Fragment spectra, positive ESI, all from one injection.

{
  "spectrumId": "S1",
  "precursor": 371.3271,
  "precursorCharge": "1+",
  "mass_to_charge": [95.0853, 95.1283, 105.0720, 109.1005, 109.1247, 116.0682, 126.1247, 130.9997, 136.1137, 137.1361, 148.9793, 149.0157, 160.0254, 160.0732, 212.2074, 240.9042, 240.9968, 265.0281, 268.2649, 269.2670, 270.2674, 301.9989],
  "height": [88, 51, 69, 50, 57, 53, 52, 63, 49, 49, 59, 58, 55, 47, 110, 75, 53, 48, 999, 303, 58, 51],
  "annotation": ["C7H11+", "", "", "C8H13+", "", "", "", "", "", "", "", "", "", "", "", "", "", "", "C17H34NO+ (C4H9NO2 lost)", "", "", ""]
}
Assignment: The ion is C21H43N2O3+. Confidence 0.94. Eluted at 364 s.

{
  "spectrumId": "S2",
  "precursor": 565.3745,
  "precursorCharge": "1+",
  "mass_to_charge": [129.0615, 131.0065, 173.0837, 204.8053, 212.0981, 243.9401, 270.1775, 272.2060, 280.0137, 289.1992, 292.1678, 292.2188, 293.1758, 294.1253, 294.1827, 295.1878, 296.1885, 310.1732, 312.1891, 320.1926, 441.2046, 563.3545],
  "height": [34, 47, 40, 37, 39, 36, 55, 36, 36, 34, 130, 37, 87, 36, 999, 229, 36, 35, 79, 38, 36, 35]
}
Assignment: The ion is C36H50N2NaO2+. Confidence 0.98. Eluted at 375 s.

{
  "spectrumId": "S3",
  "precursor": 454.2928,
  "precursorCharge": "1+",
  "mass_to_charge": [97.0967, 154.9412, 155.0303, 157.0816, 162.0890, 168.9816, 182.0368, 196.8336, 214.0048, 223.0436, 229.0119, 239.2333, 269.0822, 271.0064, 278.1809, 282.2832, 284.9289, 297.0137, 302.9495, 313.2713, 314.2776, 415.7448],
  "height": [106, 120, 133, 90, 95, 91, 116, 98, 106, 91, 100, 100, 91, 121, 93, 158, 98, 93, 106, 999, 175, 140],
  "annotation": ["", "", "", "", "", "", "", "", "", "", "", "", "", "", "", "", "", "", "", "C19H37O3+ (C2H8NO4P lost)", "", ""]
}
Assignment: lysophosphatidylethanolamine; LPE 16:0; C21H44NO7P; [M+H]+. Branching and the place of the chain on the backbone are not determined. Eluted at 402 s.

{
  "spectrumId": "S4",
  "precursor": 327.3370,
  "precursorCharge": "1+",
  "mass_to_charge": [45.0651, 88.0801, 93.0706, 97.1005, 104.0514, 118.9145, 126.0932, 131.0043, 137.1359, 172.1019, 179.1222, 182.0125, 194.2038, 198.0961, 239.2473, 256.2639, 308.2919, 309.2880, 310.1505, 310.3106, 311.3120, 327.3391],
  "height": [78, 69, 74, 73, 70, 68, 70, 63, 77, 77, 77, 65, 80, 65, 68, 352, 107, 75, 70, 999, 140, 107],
  "annotation": ["", "", "C7H9+", "C7H13+", "", "", "", "", "", "", "", "", "", "", "C15H31N2+ (C5H12O lost)", "C16H34NO+ (C4H9N lost)", "", "", "", "C20H40NO+ (NH3 lost)", "", "precursor"]
}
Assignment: Likely formula C20H42N2O ([M+H]+, ion C20H43N2O+). Confidence 0.92. Eluted at 403 s.
Candidates for C20H42N2O [M+H]+, with the chance of each: palmitoylputrescine, CCCCCCCCCCCCCCCC(=O)NCCCCN, p=0.08 | N-(2-aminoethyl)octadecanamide, CCCCCCCCCCCCCCCCCC(=O)NCCN, p=0.08 | none of these, p=0.84

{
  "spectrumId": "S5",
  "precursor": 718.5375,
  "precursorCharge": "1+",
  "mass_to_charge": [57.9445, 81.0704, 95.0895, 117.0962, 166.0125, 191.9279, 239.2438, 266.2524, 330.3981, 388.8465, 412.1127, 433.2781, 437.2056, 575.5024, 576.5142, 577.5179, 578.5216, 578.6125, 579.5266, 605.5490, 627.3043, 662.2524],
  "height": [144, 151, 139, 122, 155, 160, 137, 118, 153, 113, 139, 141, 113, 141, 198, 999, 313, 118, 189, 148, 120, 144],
  "annotation": ["", "C6H9+", "", "", "C7H4NO4+", "", "", "", "", "", "", "", "", "C37H67O4+ (C2H10NO4P lost)", "", "C37H69O4+ (C2H8NO4P lost)", "", "", "", "", "", ""]
}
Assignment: [M+H]+ of PE 34:1, C39H76NO8P (rule-based lipid annotation). Only the total of carbons and double bonds is known. Eluted at 509 s.

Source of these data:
Organism listed for the study: Homo sapiens
MS platform: maXis
Preparation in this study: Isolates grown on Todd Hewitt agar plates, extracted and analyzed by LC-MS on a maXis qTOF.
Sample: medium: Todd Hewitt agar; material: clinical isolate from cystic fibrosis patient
Dataset: CF Strains Todd Hewitt Agar
Repository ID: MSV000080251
